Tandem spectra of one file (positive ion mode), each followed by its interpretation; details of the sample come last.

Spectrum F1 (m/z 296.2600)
[95.087 36] = C7H11+
[109.102 29] = C8H13+
[121.102 20] = C9H13+
[135.118 28] = C10H15+
[153.129 39] = C10H17O+
[155.145 23] = C10H19O+
[233.229 20] = C17H29+ (loss of CH5NO2)
[261.224 44] = C18H29O+ (loss of H2O + NH3)
[279.235 100] = C18H31O2+ (loss of NH3)
[296.261 20] = C18H34NO2+ precursor
What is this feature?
Composition C18H34NO2+; not identified further. Elutes at 7.7 min.

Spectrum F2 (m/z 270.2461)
[95.087 51] = C7H11+
[97.102 65] = C7H13+
[109.102 56] = C8H13+
[111.118 46] = C8H15+
[207.213 48] = C15H27+ (loss of CH5NO2)
[217.198 79] = C16H25+ (loss of 2 H2O + NH3)
[225.224 77] = C15H29O+ (loss of CH3NO)
[235.208 75] = C16H27O+ (loss of H2O + NH3)
[253.219 100] = C16H29O2+ (loss of NH3)
[270.246 65] = C16H32NO2+ precursor
Which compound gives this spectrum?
Composition C16H32NO2+; not identified further. Elutes at 7.9 min.

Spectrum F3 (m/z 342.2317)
[149.098 10] = C10H13O+
[229.161 21] = C16H21O+
[247.172 27] = C16H23O2+ (loss of C2H9NO3)
[257.156 10] = C17H21O2+ (loss of CH11NO3)
[270.218 14]
[275.167 100] = C17H23O3+ (loss of CH9NO2)
[279.199 54] = C17H27O3+ (loss of CH5NO2)
[288.228 26]
[293.178 68] = C17H25O4+ (loss of CH7NO)
[325.205 21] = C18H29O5+ (loss of NH3)
Best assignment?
Likely formula C18H28O5 ([M+NH4]+, ion C18H32NO5+). Elutes at 8.3 min.

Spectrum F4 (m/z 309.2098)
[115.040 45] = C5H7O3+
[165.057 8] = C9H9O3+
[179.109 6] = C11H15O2+
[193.125 13] = C12H17O2+
[203.109 5]
[221.120 91] = C13H17O3+ (loss of C5H12O)
[249.188 8] = C16H25O2+ (loss of C2H4O2)
[253.146 100] = C14H21O4+ (loss of C4H8)
[277.183 14] = C17H25O3+ (loss of CH4O)
[309.210 43] = C18H29O4+ precursor
Annotation?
Likely formula C18H28O4 ([M+H]+, ion C18H29O4+). Elutes at 8.4 min.

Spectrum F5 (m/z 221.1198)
[133.103 1] = C10H13+ (loss of C3H4O3)
[137.061 7] = C8H9O2+ (loss of C5H8O)
[161.098 3] = C11H13O+ (loss of C2H4O2)
[165.056 25] = C9H9O3+ (loss of C4H8)
[175.114 9] = C12H15O+ (loss of CH2O2)
[179.108 1] = C11H15O2+ (loss of C2H2O)
[193.104 4]
[193.124 27] = C12H17O2+ (loss of CO)
[203.109 3] = C13H15O2+ (loss of H2O)
[221.120 100] = C13H17O3+ precursor
Best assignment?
Likely formula C13H16O3 ([M+H]+, ion C13H17O3+). Elutes at 8.5 min.
Chance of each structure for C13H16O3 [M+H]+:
- 8-methoxy-2,2-dimethyl-3,4-dihydrochromene-6-carbaldehyde, COc1cc(C=O)cc2c1OC(C)(C)CC2 (0.10)
- 7-methoxy-2,2-dimethyl-3,4-dihydrochromene-6-carbaldehyde, COc1cc2c(cc1C=O)CCC(C)(C)O2 (0.04)
- 2-hydroxy-4-methoxy-5-(2-methylbut-3-en-2-yl)benzaldehyde, C=CC(C)(C)c1cc(C=O)c(O)cc1OC (0.03)
- none of these (0.83)

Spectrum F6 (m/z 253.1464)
[115.040 16] = C5H7O3+
[133.103 5] = C10H13+
[137.061 3]
[165.056 12] = C9H9O3+ (loss of C5H12O)
[175.114 3]
[179.109 5] = C11H15O2+ (loss of C3H6O2)
[193.124 38] = C12H17O2+ (loss of C2H4O2)
[203.109 3]
[221.120 100] = C13H17O3+ (loss of CH4O)
[253.146 35] = C14H21O4+ precursor
Identity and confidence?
Likely formula C14H20O4 ([M+H]+, ion C14H21O4+). Elutes at 8.5 min.
Chance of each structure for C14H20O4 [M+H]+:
- COC(=O)CCC(=O)C1=C(C)C(=O)CCC1(C)C (in silico) (0.09)
- COC(=O)C1(C)CC2C(=O)CC1(C)C(=O)C2(C)C (0.07)
- none of these (0.84)

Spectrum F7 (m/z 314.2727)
[121.103 27] = C9H13+
[155.144 29] = C10H19O+
[203.901 19]
[207.150 21]
[243.213 34] = C18H27+ (loss of H9NO3)
[261.224 73] = C18H29O+ (loss of 2 H2O + NH3)
[278.252 23] = C18H32NO+ (loss of 2 H2O)
[279.234 100] = C18H31O2+ (loss of H2O + NH3)
[288.197 19]
[296.264 27] = C18H34NO2+ (loss of H2O)
Best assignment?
Composition C18H36NO3+; not identified further. Elutes at 9.5 min.

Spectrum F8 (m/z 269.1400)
[115.040 14] = C5H7O3+
[153.056 7] = C8H9O3+
[181.051 15] = C9H9O4+ (loss of C5H12O)
[195.067 2]
[209.119 85] = C12H17O3+ (loss of C2H4O2)
[213.068 3]
[213.114 5] = C11H17O4+ (loss of C3H4O)
[237.115 100] = C13H17O4+ (loss of CH4O)
[251.131 5] = C14H19O4+ (loss of H2O)
[251.203 11]
What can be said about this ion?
Likely formula C14H20O5 ([M+H]+, ion C14H21O5+). Elutes at 9.8 min.
Chance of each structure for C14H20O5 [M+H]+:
- methyl 5-(4,4-dimethyl-2,6-dioxocyclohexyl)-5-oxopentanoate, COC(=O)CCCC(=O)C1C(=O)CC(C)(C)CC1=O (0.15)
- COC(=O)CC1CCOC(=O)C12CC(C)(C)CC2=O (0.12)
- COC(=O)CCC(O)=C1C(=O)CC(C)(C)C(C)C1=O (in silico) (0.04)
- none of these (0.69)

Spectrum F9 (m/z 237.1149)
[111.045 10] = C6H7O2+
[111.082 5] = C7H11O+
[116.969 16]
[153.056 17] = C8H9O3+ (loss of C5H8O)
[181.052 45] = C9H9O4+ (loss of C4H8)
[191.109 16] = C12H15O2+ (loss of CH2O2)
[195.038 14]
[209.120 71] = C12H17O3+ (loss of CO)
[219.104 11] = C13H15O3+ (loss of H2O)
[237.115 100] = C13H17O4+ precursor
What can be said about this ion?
Composition C13H17O4+; not identified further. Elutes at 9.8 min.

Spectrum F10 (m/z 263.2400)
[95.087 15] = C7H11+
[109.102 16] = C8H13+
[121.103 5] = C9H13+
[123.118 10] = C9H15+
[135.118 4] = C10H15+
[137.134 6] = C10H17+
[221.120 4]
[245.099 4]
[245.229 18] = C18H29+ (loss of H2O)
[263.240 100] = C18H31O+ precursor
Identity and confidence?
Composition C18H31O+; not identified further. Likely class: Fatty Acyls. Elutes at 11.0 min.

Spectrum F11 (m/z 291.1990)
[159.082 3]
[159.119 3]
[161.098 2]
[183.119 6]
[201.130 7] = C14H17O+ (loss of C4H10O2)
[217.161 2]
[231.177 2]
[249.188 85] = C16H25O2+ (loss of C2H2O)
[259.172 5] = C17H23O2+ (loss of CH4O)
[291.199 100] = C18H27O3+ precursor
What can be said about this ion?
Composition C18H27O3+; not identified further. Elutes at 11.6 min.

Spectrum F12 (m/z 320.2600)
[111.113 1]
[260.170 1]
[264.170 1]
[285.234 1]
[288.181 1]
[292.272 1]
[302.230 11]
[303.237 20] = C20H31O2+ (loss of NH3)
[303.973 1]
[320.263 100] = C20H34NO2+ precursor
Best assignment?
Composition C20H34NO2+; not identified further. Elutes at 12.2 min.

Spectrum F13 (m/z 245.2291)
[95.087 5] = C7H11+
[119.087 7] = C9H11+
[121.103 6] = C9H13+
[133.103 14] = C10H13+
[147.118 14] = C11H15+ (loss of C7H14)
[161.134 15] = C12H17+ (loss of C6H12)
[163.150 7] = C12H19+ (loss of C6H10)
[175.150 10] = C13H19+ (loss of C5H10)
[189.166 6] = C14H21+ (loss of C4H8)
[245.229 100] = C18H29+ precursor
What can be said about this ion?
Composition C18H29+; not identified further. Elutes at 12.2 min.

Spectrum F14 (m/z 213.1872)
[97.102 1]
[101.061 1]
[103.076 3]
[117.092 1]
[121.103 1]
[123.118 7] = C9H15+ (loss of C4H10O2)
[139.113 1]
[141.129 28] = C9H17O+ (loss of C4H8O)
[159.140 71] = C9H19O2+ (loss of C4H6)
[213.187 100] = C13H25O2+ precursor
Identity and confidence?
Composition C13H25O2+; not identified further. Likely class: Fatty Acyls. Elutes at 12.5 min.

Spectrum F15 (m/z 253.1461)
[115.040 15] = C5H7O3+
[133.103 7] = C10H13+
[137.061 12] = C8H9O2+
[165.056 15] = C9H9O3+ (loss of C5H12O)
[175.114 9] = C12H15O+ (loss of C2H6O3)
[193.124 47] = C12H17O2+ (loss of C2H4O2)
[197.083 42] = C10H13O4+ (loss of C4H8)
[207.140 7] = C13H19O2+ (loss of CH2O2)
[221.120 46] = C13H17O3+ (loss of CH4O)
[253.146 100] = C14H21O4+ precursor
Which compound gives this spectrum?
Likely formula C14H20O4 ([M+H]+, ion C14H21O4+). Elutes at 12.6 min.
Chance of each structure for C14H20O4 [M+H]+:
- COC(=O)CCC(=O)C1=C(C)C(=O)CCC1(C)C (in silico) (0.09)
- COC(=O)C1(C)CC2C(=O)CC1(C)C(=O)C2(C)C (0.07)
- none of these (0.84)

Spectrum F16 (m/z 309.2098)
[115.040 16] = C5H7O3+
[133.103 2]
[165.056 6] = C9H9O3+
[175.114 4] = C12H15O+
[193.124 9] = C12H17O2+
[197.083 17] = C10H13O4+
[203.109 3]
[221.120 36] = C13H17O3+ (loss of C5H12O)
[253.146 100] = C14H21O4+ (loss of C4H8)
[309.209 6] = C18H29O4+ precursor
Annotation?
Likely formula C18H28O4 ([M+H]+, ion C18H29O4+). Elutes at 13.3 min.

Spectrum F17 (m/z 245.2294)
[119.087 7] = C9H11+
[121.103 6] = C9H13+
[133.103 13] = C10H13+
[147.119 14] = C11H15+ (loss of C7H14)
[149.134 5] = C11H17+ (loss of C7H12)
[161.134 15] = C12H17+ (loss of C6H12)
[163.150 7] = C12H19+ (loss of C6H10)
[175.150 10] = C13H19+ (loss of C5H10)
[189.166 6] = C14H21+ (loss of C4H8)
[245.229 100] = C18H29+ precursor
What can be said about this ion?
Composition C18H29+; not identified further. Elutes at 13.7 min.

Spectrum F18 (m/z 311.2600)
[95.087 9] = C7H11+
[109.102 9] = C8H13+
[193.197 9] = C14H25+
[203.182 9]
[211.208 7] = C14H27O+
[221.192 8] = C15H25O+ (loss of C4H10O2)
[239.203 24] = C15H27O2+ (loss of C4H8O)
[257.214 100] = C15H29O3+ (loss of C4H6)
[293.251 23] = C19H33O2+ (loss of H2O)
[311.262 42] = C19H35O3+ precursor
Which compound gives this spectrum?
Tentative composition C19H35O3+. Elutes at 15.7 min.

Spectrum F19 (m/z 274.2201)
[105.071 15] = C8H9+
[133.103 9] = C10H13+
[145.103 17] = C11H13+
[159.119 31] = C12H15+
[171.119 8] = C13H15+
[173.135 16] = C13H17+
[183.119 13]
[239.182 84] = C18H23+ (loss of H2O + NH3)
[257.193 82] = C18H25O+ (loss of NH3)
[274.219 100] = C18H28NO+ precursor
Best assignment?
Tentative composition C18H28NO+. Elutes at 15.8 min.

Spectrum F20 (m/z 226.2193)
[97.102 8] = C7H13+
[109.102 6] = C8H13+
[111.118 8] = C8H15+
[114.093 10] = C6H12NO+
[121.103 6] = C9H13+
[128.108 7] = C7H14NO+ (loss of C7H14)
[135.118 9]
[191.182 32] = C14H23+ (loss of H2O + NH3)
[209.192 26] = C14H25O+ (loss of NH3)
[226.219 100] = C14H28NO+ precursor
Annotation?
Composition C14H28NO+; not identified further. Likely class: Fatty Acyls. Elutes at 16.2 min.

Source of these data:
Source: Mus musculus
Instrument: LTQ Orbitrap Velos
Preparation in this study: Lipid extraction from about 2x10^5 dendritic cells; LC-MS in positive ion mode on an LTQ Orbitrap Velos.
Time: 4 h
Material: dendritic cells
Method: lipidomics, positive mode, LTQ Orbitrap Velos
Treatment: West Nile virus wild type (WNV-NY)
Project: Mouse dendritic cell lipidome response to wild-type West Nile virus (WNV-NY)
